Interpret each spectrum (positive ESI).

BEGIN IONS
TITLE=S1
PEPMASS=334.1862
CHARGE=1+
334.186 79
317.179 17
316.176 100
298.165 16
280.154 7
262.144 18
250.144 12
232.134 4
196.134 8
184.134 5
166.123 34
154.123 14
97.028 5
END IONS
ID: Ion C15H28NO7+, likely [M+H]+ of C15H27NO7; structure open. Confidence 0.92. RT = 1.9 min.
Peak assignments: m/z 334.186 precursor; m/z 316.176 C15H26NO6+ (H2O lost); m/z 298.165 C15H24NO5+ (2 H2O lost); m/z 280.154 C15H22NO4+ (3 H2O lost); m/z 262.144 C15H20NO3+ (H8O4 lost); m/z 250.144 C14H20NO3+ (CH8O4 lost); m/z 232.134 C14H18NO2+; m/z 196.134 C11H18NO2+; m/z 184.134 C10H18NO2+; m/z 166.123 C10H16NO+; m/z 154.123 C9H16NO+; m/z 97.028 C5H5O2+

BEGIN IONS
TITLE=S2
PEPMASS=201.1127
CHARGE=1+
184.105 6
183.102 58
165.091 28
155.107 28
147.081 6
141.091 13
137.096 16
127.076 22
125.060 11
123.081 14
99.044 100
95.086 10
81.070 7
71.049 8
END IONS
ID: Composition C10H17O4+; not identified further. Confidence 1.00. RT = 1.7 min.
Peak assignments: m/z 183.102 C10H15O3+ (H2O lost); m/z 165.091 C10H13O2+ (2 H2O lost); m/z 155.107 C9H15O2+ (CH2O2 lost); m/z 147.081 C10H11O+ (3 H2O lost); m/z 141.091 C8H13O2+ (C2H4O2 lost); m/z 137.096 C9H13O+ (CH2O2 + H2O lost); m/z 127.076 C7H11O2+ (C3H6O2 lost); m/z 125.060 C7H9O2+ (C3H8O2 lost); m/z 123.081 C8H11O+ (C2H6O3 lost); m/z 99.044 C5H7O2+; m/z 95.086 C7H11+; m/z 81.070 C6H9+; m/z 71.049 C4H7O+

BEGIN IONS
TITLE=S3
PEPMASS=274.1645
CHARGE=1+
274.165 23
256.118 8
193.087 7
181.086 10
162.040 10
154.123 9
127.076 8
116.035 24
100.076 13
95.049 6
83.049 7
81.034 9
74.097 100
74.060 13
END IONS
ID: Composition C13H24NO5+; not identified further. Confidence 0.94. RT = 1.8 min.
Peak assignments: m/z 274.165 precursor; m/z 193.087 C11H13O3+ (C2H11NO2 lost); m/z 181.086 C10H13O3+ (C3H11NO2 lost); m/z 162.040 C5H8NO5+; m/z 154.123 C9H16NO+; m/z 127.076 C7H11O2+; m/z 116.035 C4H6NO3+; m/z 100.076 C5H10NO+; m/z 95.049 C6H7O+; m/z 83.049 C5H7O+; m/z 81.034 C5H5O+; m/z 74.097 C4H12N+; m/z 74.060 C3H8NO+

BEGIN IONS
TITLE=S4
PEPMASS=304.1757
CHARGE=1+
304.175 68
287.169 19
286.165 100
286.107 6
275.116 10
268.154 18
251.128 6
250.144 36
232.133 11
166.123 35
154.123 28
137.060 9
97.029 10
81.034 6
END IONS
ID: Ion C14H26NO6+, likely [M+H]+ of C14H25NO6; structure open. Confidence 0.97. RT = 2.2 min.
Peak assignments: m/z 304.175 precursor; m/z 286.165 C14H24NO5+ (H2O lost); m/z 268.154 C14H22NO4+ (2 H2O lost); m/z 251.128 C14H19O4+ (2 H2O + NH3 lost); m/z 250.144 C14H20NO3+ (3 H2O lost); m/z 232.133 C14H18NO2+ (H8O4 lost); m/z 166.123 C10H16NO+; m/z 154.123 C9H16NO+; m/z 137.060 C8H9O2+; m/z 97.029 C5H5O2+; m/z 81.034 C5H5O+
Candidates for C14H25NO6 [M+H]+, with the chance of each: O=C(O)CC1(CNCC2(O)OCC(O)C2O)CCCCC1 (in silico), p=14%; CC(C)CC1CC(=O)N(CC2(O)OCC(O)C(O)C2O)C1, p=3%; none of these, p=83%

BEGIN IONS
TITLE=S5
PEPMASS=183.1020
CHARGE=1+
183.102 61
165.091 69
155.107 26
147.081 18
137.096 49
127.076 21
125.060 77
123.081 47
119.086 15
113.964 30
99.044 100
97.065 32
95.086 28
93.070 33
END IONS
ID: Composition C10H15O3+; not identified further. Confidence 1.00. RT = 1.9 min.
Peak assignments: m/z 183.102 precursor; m/z 165.091 C10H13O2+ (H2O lost); m/z 155.107 C9H15O2+ (CO lost); m/z 147.081 C10H11O+ (2 H2O lost); m/z 137.096 C9H13O+ (CH2O2 lost); m/z 127.076 C7H11O2+ (C3H4O lost); m/z 125.060 C7H9O2+ (C3H6O lost); m/z 123.081 C8H11O+ (C2H4O2 lost); m/z 119.086 C9H11+ (CH2O2 + H2O lost); m/z 99.044 C5H7O2+ (C5H8O lost); m/z 97.065 C6H9O+ (C4H6O2 lost); m/z 95.086 C7H11+ (C3H4O3 lost); m/z 93.070 C7H9+ (C3H6O3 lost)

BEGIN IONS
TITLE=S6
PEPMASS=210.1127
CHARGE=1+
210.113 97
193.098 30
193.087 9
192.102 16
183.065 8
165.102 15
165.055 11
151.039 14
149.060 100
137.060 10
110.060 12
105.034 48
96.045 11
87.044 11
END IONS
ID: Ion C11H16NO3+, likely [M+H]+ of C11H15NO3; structure open. Confidence 0.72. RT = 1.7 min.
Peak assignments: m/z 210.113 precursor; m/z 193.087 C11H13O3+ (NH3 lost); m/z 192.102 C11H14NO2+ (H2O lost); m/z 165.055 C9H9O3+ (C2H7N lost); m/z 151.039 C8H7O3+ (C3H9N lost); m/z 149.060 C9H9O2+ (C2H7NO lost); m/z 137.060 C8H9O2+ (C3H7NO lost); m/z 110.060 C6H8NO+; m/z 105.034 C7H5O+; m/z 96.045 C5H6NO+; m/z 87.044 C4H7O2+
Candidates for C11H15NO3 [M+H]+, with the chance of each: N,N-bis(2-hydroxyethyl)benzamide, O=C(c1ccccc1)N(CCO)CCO, p=42%; none of these, p=58%

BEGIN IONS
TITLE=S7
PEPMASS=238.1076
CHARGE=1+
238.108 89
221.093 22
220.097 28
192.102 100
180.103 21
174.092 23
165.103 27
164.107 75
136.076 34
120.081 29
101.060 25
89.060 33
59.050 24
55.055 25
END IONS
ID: Ion C12H16NO4+, likely [M+H]+ of C12H15NO4; structure open. Confidence 0.93. RT = 2.2 min.
Peak assignments: m/z 238.108 precursor; m/z 220.097 C12H14NO3+ (H2O lost); m/z 192.102 C11H14NO2+ (CH2O2 lost); m/z 180.103 C10H14NO2+ (C2H2O2 lost); m/z 174.092 C11H12NO+ (CH2O2 + H2O lost); m/z 164.107 C10H14NO+ (C2H2O3 lost); m/z 136.076 C8H10NO+; m/z 120.081 C8H10N+; m/z 101.060 C5H9O2+; m/z 89.060 C4H9O2+; m/z 59.050 C3H7O+; m/z 55.055 C4H7+
Candidates for C12H15NO4 [M+H]+, with the chance of each: 3-(4-hydroxyphenyl)-2-(propanoylamino)propanoic acid, CCC(=O)NC(Cc1ccc(O)cc1)C(=O)O, p=20%; none of these, p=80%

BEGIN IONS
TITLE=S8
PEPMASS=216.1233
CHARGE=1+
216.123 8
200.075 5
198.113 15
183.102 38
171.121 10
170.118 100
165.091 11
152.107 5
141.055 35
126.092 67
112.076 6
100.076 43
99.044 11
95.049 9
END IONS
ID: Composition C10H18NO4+; not identified further. Confidence 1.00. RT = 2.0 min.
Peak assignments: m/z 216.123 precursor; m/z 198.113 C10H16NO3+ (H2O lost); m/z 170.118 C9H16NO2+ (CH2O2 lost); m/z 152.107 C9H14NO+ (CH2O2 + H2O lost); m/z 141.055 C7H9O3+ (C3H9NO lost); m/z 126.092 C7H12NO+ (C3H6O3 lost); m/z 112.076 C6H10NO+; m/z 100.076 C5H10NO+; m/z 99.044 C5H7O2+; m/z 95.049 C6H7O+

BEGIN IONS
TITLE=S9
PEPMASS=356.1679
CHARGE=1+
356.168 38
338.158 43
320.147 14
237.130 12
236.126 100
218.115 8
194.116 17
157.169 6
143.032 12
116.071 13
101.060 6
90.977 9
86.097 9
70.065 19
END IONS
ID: Ion C15H27NNaO7+, likely [M+Na]+ of C15H27NO7; structure open. Confidence 0.92. RT = 1.8 min.
Peak assignments: m/z 356.168 precursor; m/z 338.158 C15H25NNaO6+ (H2O lost); m/z 236.126 C11H19NNaO3+; m/z 218.115 C11H17NNaO2+; m/z 194.116 C9H17NNaO2+; m/z 143.032 C4H8NaO4+; m/z 116.071 C5H10NO2+; m/z 101.060 C5H9O2+; m/z 86.097 C5H12N+; m/z 70.065 C4H8N+

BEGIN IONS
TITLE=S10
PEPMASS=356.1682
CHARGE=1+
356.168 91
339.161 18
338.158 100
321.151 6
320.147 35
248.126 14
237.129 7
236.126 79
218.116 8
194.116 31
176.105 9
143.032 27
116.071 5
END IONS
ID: Composition C15H27NNaO7+; not identified further. Confidence 0.96. RT = 1.6 min.
Peak assignments: m/z 356.168 precursor; m/z 338.158 C15H25NNaO6+ (H2O lost); m/z 248.126 C12H19NNaO3+; m/z 236.126 C11H19NNaO3+; m/z 218.116 C11H17NNaO2+; m/z 194.116 C9H17NNaO2+; m/z 176.105 C9H15NNaO+; m/z 143.032 C4H8NaO4+; m/z 116.071 C5H10NO2+

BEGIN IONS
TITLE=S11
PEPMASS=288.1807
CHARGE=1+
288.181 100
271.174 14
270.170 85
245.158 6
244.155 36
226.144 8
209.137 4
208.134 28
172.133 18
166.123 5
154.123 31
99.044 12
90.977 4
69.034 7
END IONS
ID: Ion C14H26NO5+, likely [M+H]+ of C14H25NO5; structure open. Confidence 0.96. RT = 1.8 min.
Peak assignments: m/z 288.181 precursor; m/z 270.170 C14H24NO4+ (H2O lost); m/z 244.155 C12H22NO4+ (C2H4O lost); m/z 226.144 C12H20NO3+ (C2H6O2 lost); m/z 208.134 C12H18NO2+ (C2H8O3 lost); m/z 172.133 C9H18NO2+; m/z 166.123 C10H16NO+; m/z 154.123 C9H16NO+; m/z 99.044 C5H7O2+; m/z 69.034 C4H5O+

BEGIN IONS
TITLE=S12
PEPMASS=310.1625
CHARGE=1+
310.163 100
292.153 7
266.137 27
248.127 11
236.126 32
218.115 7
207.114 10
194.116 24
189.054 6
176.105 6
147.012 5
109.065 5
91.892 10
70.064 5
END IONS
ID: Composition C14H25NNaO5+; not identified further. Confidence 0.96. RT = 1.6 min.
Peak assignments: m/z 310.163 precursor; m/z 292.153 C14H23NNaO4+ (H2O lost); m/z 266.137 C12H21NNaO4+ (C2H4O lost); m/z 248.127 C12H19NNaO3+ (C2H6O2 lost); m/z 236.126 C11H19NNaO3+ (C3H6O2 lost); m/z 218.115 C11H17NNaO2+ (C3H8O3 lost); m/z 194.116 C9H17NNaO2+; m/z 176.105 C9H15NNaO+; m/z 109.065 C7H9O+

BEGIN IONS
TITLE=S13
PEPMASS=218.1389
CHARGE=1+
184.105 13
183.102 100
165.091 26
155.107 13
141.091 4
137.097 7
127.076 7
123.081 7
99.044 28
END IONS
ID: Ion C10H20NO4+, likely [M+NH4]+ of C10H16O4; structure open. Confidence 0.99. RT = 1.9 min.
Peak assignments: m/z 183.102 C10H15O3+ (H2O + NH3 lost); m/z 165.091 C10H13O2+ (2 H2O + NH3 lost); m/z 155.107 C9H15O2+ (CH5NO2 lost); m/z 141.091 C8H13O2+ (C2H7NO2 lost); m/z 137.097 C9H13O+ (CH7NO3 lost); m/z 127.076 C7H11O2+ (C3H9NO2 lost); m/z 123.081 C8H11O+ (C2H9NO3 lost); m/z 99.044 C5H7O2+
Candidates for C10H16O4 [M+NH4]+, with the chance of each: 6,9-dioxo-decanoic acid, CC(=O)CCC(=O)CCCCC(=O)O, p=18%; none of these, p=82%

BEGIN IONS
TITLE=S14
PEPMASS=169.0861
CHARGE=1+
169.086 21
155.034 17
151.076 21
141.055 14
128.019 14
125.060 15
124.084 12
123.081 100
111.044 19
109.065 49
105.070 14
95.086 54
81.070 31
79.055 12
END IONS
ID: Composition C9H13O3+; not identified further. Confidence 1.00. RT = 1.9 min.
Peak assignments: m/z 169.086 precursor; m/z 151.076 C9H11O2+ (H2O lost); m/z 141.055 C7H9O3+ (C2H4 lost); m/z 125.060 C7H9O2+ (C2H4O lost); m/z 123.081 C8H11O+ (CH2O2 lost); m/z 111.044 C6H7O2+ (C3H6O lost); m/z 109.065 C7H9O+ (C2H4O2 lost); m/z 105.070 C8H9+ (CH2O2 + H2O lost); m/z 95.086 C7H11+ (C2H2O3 lost); m/z 81.070 C6H9+ (C3H4O3 lost); m/z 79.055 C6H7+ (C3H6O3 lost)

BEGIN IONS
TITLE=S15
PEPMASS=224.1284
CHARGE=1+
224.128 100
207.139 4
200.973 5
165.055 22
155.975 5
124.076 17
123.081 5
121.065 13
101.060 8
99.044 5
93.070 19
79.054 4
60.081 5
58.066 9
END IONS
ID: Composition C12H18NO3+; not identified further. Confidence 0.99. RT = 1.7 min.
Peak assignments: m/z 224.128 precursor; m/z 165.055 C9H9O3+ (C3H9N lost); m/z 124.076 C7H10NO+; m/z 123.081 C8H11O+; m/z 121.065 C8H9O+; m/z 101.060 C5H9O2+; m/z 99.044 C5H7O2+; m/z 93.070 C7H9+; m/z 79.054 C6H7+; m/z 60.081 C3H10N+; m/z 58.066 C3H8N+

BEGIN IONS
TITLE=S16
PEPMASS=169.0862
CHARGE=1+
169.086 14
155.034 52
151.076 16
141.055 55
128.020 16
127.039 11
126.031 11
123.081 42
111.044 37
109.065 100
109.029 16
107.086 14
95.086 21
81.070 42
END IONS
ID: Ion C9H13O3+, likely [M+H]+ of C9H12O3; structure open. Confidence 0.91. RT = 2.0 min.
Peak assignments: m/z 169.086 precursor; m/z 151.076 C9H11O2+ (H2O lost); m/z 141.055 C7H9O3+ (C2H4 lost); m/z 127.039 C6H7O3+ (C3H6 lost); m/z 126.031 C6H6O3+•; m/z 123.081 C8H11O+ (CH2O2 lost); m/z 111.044 C6H7O2+ (C3H6O lost); m/z 109.065 C7H9O+ (C2H4O2 lost); m/z 109.029 C6H5O2+ (C3H8O lost); m/z 107.086 C8H11+ (CH2O3 lost); m/z 95.086 C7H11+ (C2H2O3 lost); m/z 81.070 C6H9+ (C3H4O3 lost)

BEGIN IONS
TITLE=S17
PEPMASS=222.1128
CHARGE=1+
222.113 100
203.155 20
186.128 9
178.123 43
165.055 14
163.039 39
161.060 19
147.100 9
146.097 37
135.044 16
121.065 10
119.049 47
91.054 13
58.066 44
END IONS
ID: Composition C12H16NO3+; not identified further. Confidence 0.99. RT = 2.0 min.
Peak assignments: m/z 222.113 precursor; m/z 178.123 C11H16NO+ (CO2 lost); m/z 165.055 C9H9O3+ (C3H7N lost); m/z 163.039 C9H7O3+ (C3H9N lost); m/z 161.060 C10H9O2+ (C2H7NO lost); m/z 146.097 C10H12N+ (C2H4O3 lost); m/z 135.044 C8H7O2+ (C4H9NO lost); m/z 121.065 C8H9O+; m/z 119.049 C8H7O+; m/z 91.054 C7H7+; m/z 58.066 C3H8N+

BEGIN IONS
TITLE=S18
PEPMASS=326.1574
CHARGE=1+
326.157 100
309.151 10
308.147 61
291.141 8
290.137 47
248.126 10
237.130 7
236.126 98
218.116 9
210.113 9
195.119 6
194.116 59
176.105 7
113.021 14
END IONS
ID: Ion C14H25NNaO6+, likely [M+Na]+ of C14H25NO6; structure open. Confidence 0.97. RT = 1.8 min.
Peak assignments: m/z 326.157 precursor; m/z 308.147 C14H23NNaO5+ (H2O lost); m/z 248.126 C12H19NNaO3+ (C2H6O3 lost); m/z 236.126 C11H19NNaO3+ (C3H6O3 lost); m/z 218.116 C11H17NNaO2+; m/z 210.113 C11H16NO3+; m/z 194.116 C9H17NNaO2+; m/z 176.105 C9H15NNaO+; m/z 113.021 C3H6NaO3+
Candidates for C14H25NO6 [M+Na]+, with the chance of each: CC(C)CC1CC(=O)N(CC2(O)OCC(O)C(O)C2O)C1, p=29%; none of these, p=71%

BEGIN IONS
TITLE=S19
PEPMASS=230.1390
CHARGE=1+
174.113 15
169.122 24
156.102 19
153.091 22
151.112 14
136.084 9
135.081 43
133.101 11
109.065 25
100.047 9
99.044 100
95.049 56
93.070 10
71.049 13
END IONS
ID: Ion C11H20NO4+, likely [M+NH4]+ of C11H16O4; structure open. Confidence 0.85. RT = 2.2 min.
Peak assignments: m/z 174.113 C8H16NO3+ (C3H4O lost); m/z 169.122 C10H17O2+ (CH3NO2 lost); m/z 156.102 C8H14NO2+ (C3H6O2 lost); m/z 153.091 C9H13O2+ (C2H7NO2 lost); m/z 151.112 C10H15O+ (CH5NO3 lost); m/z 135.081 C9H11O+ (C2H9NO3 lost); m/z 133.101 C10H13+ (CH7NO4 lost); m/z 109.065 C7H9O+; m/z 99.044 C5H7O2+; m/z 95.049 C6H7O+; m/z 93.070 C7H9+; m/z 71.049 C4H7O+

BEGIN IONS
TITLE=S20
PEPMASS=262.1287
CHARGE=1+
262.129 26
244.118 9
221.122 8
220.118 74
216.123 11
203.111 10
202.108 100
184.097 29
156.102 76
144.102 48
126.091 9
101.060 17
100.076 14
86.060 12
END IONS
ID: Ion C11H20NO6+, likely [M+H]+ of C11H19NO6; structure open. Confidence 0.97. RT = 1.8 min.
Peak assignments: m/z 262.129 precursor; m/z 244.118 C11H18NO5+ (H2O lost); m/z 220.118 C9H18NO5+ (C2H2O lost); m/z 216.123 C10H18NO4+ (CH2O2 lost); m/z 202.108 C9H16NO4+ (C2H4O2 lost); m/z 184.097 C9H14NO3+ (C2H6O3 lost); m/z 156.102 C8H14NO2+; m/z 144.102 C7H14NO2+; m/z 126.091 C7H12NO+; m/z 101.060 C5H9O2+; m/z 100.076 C5H10NO+; m/z 86.060 C4H8NO+

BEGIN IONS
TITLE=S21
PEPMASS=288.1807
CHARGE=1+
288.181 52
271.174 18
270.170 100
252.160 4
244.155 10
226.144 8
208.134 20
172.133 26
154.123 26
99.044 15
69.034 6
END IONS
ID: Ion C14H26NO5+, likely [M+H]+ of C14H25NO5; structure open. Confidence 0.96. RT = 1.6 min.
Peak assignments: m/z 288.181 precursor; m/z 270.170 C14H24NO4+ (H2O lost); m/z 252.160 C14H22NO3+ (2 H2O lost); m/z 244.155 C12H22NO4+ (C2H4O lost); m/z 226.144 C12H20NO3+ (C2H6O2 lost); m/z 208.134 C12H18NO2+ (C2H8O3 lost); m/z 172.133 C9H18NO2+; m/z 154.123 C9H16NO+; m/z 99.044 C5H7O2+; m/z 69.034 C4H5O+

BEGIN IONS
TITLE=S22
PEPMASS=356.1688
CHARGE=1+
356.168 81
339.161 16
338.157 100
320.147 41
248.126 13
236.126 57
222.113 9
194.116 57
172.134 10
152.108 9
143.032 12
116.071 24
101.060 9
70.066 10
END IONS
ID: Ion C15H27NNaO7+, likely [M+Na]+ of C15H27NO7; structure open. Confidence 0.93. RT = 2.0 min.
Peak assignments: m/z 356.168 precursor; m/z 338.157 C15H25NNaO6+ (H2O lost); m/z 248.126 C12H19NNaO3+; m/z 236.126 C11H19NNaO3+; m/z 222.113 C12H16NO3+; m/z 194.116 C9H17NNaO2+; m/z 172.134 C9H18NO2+; m/z 152.108 C9H14NO+; m/z 143.032 C4H8NaO4+; m/z 116.071 C5H10NO2+; m/z 101.060 C5H9O2+; m/z 70.066 C4H8N+

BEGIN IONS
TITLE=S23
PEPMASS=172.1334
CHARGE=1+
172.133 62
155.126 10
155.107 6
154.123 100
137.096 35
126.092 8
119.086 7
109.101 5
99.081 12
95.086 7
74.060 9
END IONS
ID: Level 3: C9H17NO2 | [M+H]+ | gabapentin or isomer | NCC1(CC(=O)O)CCCCC1. RT = 2.2 min.
Peak assignments: m/z 172.133 precursor; m/z 155.107 C9H15O2+ (NH3 lost); m/z 154.123 C9H16NO+ (H2O lost); m/z 137.096 C9H13O+ (H2O + NH3 lost); m/z 119.086 C9H11+ (2 H2O + NH3 lost); m/z 109.101 C8H13+ (CH5NO2 lost); m/z 95.086 C7H11+ (C2H7NO2 lost)

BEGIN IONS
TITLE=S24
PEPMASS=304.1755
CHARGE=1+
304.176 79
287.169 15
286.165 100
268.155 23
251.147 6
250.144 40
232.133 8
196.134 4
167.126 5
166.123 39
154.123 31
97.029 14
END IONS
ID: Ion C14H26NO6+, likely [M+H]+ of C14H25NO6; structure open. Confidence 1.00. RT = 1.6 min.
Peak assignments: m/z 304.176 precursor; m/z 286.165 C14H24NO5+ (H2O lost); m/z 268.155 C14H22NO4+ (2 H2O lost); m/z 250.144 C14H20NO3+ (3 H2O lost); m/z 232.133 C14H18NO2+ (H8O4 lost); m/z 196.134 C11H18NO2+; m/z 166.123 C10H16NO+; m/z 154.123 C9H16NO+; m/z 97.029 C5H5O2+
Candidates for C14H25NO6 [M+H]+, with the chance of each: O=C(O)CC1(CNCC2(O)OCC(O)C2O)CCCCC1 (in silico), p=14%; CC(C)CC1CC(=O)N(CC2(O)OCC(O)C(O)C2O)C1, p=3%; none of these, p=83%

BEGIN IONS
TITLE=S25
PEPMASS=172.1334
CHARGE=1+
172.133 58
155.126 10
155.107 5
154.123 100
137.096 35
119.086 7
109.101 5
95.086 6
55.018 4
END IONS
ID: Level 2: gabapentin | C9H17NO2 | [M+H]+ | NCC1(CC(=O)O)CCCCC1. RT = 1.8 min.
Peak assignments: m/z 172.133 precursor; m/z 155.107 C9H15O2+ (NH3 lost); m/z 154.123 C9H16NO+ (H2O lost); m/z 137.096 C9H13O+ (H2O + NH3 lost); m/z 119.086 C9H11+ (2 H2O + NH3 lost); m/z 109.101 C8H13+ (CH5NO2 lost); m/z 95.086 C7H11+ (C2H7NO2 lost); m/z 55.018 C3H3O+

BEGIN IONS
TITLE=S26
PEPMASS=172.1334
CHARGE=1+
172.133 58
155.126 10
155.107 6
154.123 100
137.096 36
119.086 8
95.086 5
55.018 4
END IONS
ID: gabapentin, C9H17NO2, [M+H]+, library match (level 2). SMILES NCC1(CC(=O)O)CCCCC1 Regioisomers cannot be ruled out by MS2. RT = 2.0 min.
Peak assignments: m/z 172.133 precursor; m/z 155.107 C9H15O2+ (NH3 lost); m/z 154.123 C9H16NO+ (H2O lost); m/z 137.096 C9H13O+ (H2O + NH3 lost); m/z 119.086 C9H11+ (2 H2O + NH3 lost); m/z 95.086 C7H11+ (C2H7NO2 lost); m/z 55.018 C3H3O+

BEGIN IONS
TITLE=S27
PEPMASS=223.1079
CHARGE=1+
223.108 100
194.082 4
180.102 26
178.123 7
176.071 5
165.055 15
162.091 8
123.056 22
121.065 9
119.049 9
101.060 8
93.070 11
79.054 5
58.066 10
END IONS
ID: Composition C11H15N2O3+; not identified further. Confidence 0.99. RT = 2.1 min.
Peak assignments: m/z 223.108 precursor; m/z 194.082 C10H12NO3+ (CH3N lost); m/z 180.102 C10H14NO2+ (HNCO lost); m/z 176.071 C10H10NO2+ (CH5NO lost); m/z 165.055 C9H9O3+ (C2H6N2 lost); m/z 162.091 C10H12NO+ (CH3NO2 lost); m/z 123.056 C6H7N2O+; m/z 121.065 C8H9O+; m/z 119.049 C8H7O+; m/z 101.060 C5H9O2+; m/z 93.070 C7H9+; m/z 79.054 C6H7+; m/z 58.066 C3H8N+

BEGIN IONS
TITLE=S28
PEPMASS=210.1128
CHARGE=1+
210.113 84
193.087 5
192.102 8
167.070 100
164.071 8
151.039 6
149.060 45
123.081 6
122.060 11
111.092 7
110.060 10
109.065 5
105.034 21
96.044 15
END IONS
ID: Composition C11H16NO3+; not identified further. Confidence 0.99. RT = 1.8 min.
Peak assignments: m/z 210.113 precursor; m/z 193.087 C11H13O3+ (NH3 lost); m/z 192.102 C11H14NO2+ (H2O lost); m/z 167.070 C9H11O3+ (C2H5N lost); m/z 164.071 C9H10NO2+ (C2H6O lost); m/z 151.039 C8H7O3+ (C3H9N lost); m/z 149.060 C9H9O2+ (C2H7NO lost); m/z 123.081 C8H11O+ (C3H5NO2 lost); m/z 122.060 C7H8NO+ (C4H8O2 lost); m/z 110.060 C6H8NO+; m/z 109.065 C7H9O+; m/z 105.034 C7H5O+; m/z 96.044 C5H6NO+

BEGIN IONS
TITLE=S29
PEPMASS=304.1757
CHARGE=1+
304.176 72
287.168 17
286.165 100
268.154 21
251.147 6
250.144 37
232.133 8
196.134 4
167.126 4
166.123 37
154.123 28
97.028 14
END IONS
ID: Ion C14H26NO6+, likely [M+H]+ of C14H25NO6; structure open. Confidence 1.00. RT = 1.8 min.
Peak assignments: m/z 304.176 precursor; m/z 286.165 C14H24NO5+ (H2O lost); m/z 268.154 C14H22NO4+ (2 H2O lost); m/z 250.144 C14H20NO3+ (3 H2O lost); m/z 232.133 C14H18NO2+ (H8O4 lost); m/z 196.134 C11H18NO2+; m/z 166.123 C10H16NO+; m/z 154.123 C9H16NO+; m/z 97.028 C5H5O2+
Candidates for C14H25NO6 [M+H]+, with the chance of each: O=C(O)CC1(CNCC2(O)OCC(O)C2O)CCCCC1 (in silico), p=14%; CC(C)CC1CC(=O)N(CC2(O)OCC(O)C(O)C2O)C1, p=3%; none of these, p=83%

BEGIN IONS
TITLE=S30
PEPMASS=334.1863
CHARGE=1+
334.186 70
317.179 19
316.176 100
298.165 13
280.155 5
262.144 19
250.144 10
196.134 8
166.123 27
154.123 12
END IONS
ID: Ion C15H28NO7+, likely [M+H]+ of C15H27NO7; structure open. Confidence 0.92. RT = 2.1 min.
Peak assignments: m/z 334.186 precursor; m/z 316.176 C15H26NO6+ (H2O lost); m/z 298.165 C15H24NO5+ (2 H2O lost); m/z 280.155 C15H22NO4+ (3 H2O lost); m/z 262.144 C15H20NO3+ (H8O4 lost); m/z 250.144 C14H20NO3+ (CH8O4 lost); m/z 196.134 C11H18NO2+; m/z 166.123 C10H16NO+; m/z 154.123 C9H16NO+

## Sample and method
Organism: Homo sapiens
Mass spectrometer: Q Exactive
Study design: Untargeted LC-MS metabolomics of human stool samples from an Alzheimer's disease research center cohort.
Material: stool
Title: U19 Stanford ADRC Samples
Keywords: metabolomics, stool samples
MassIVE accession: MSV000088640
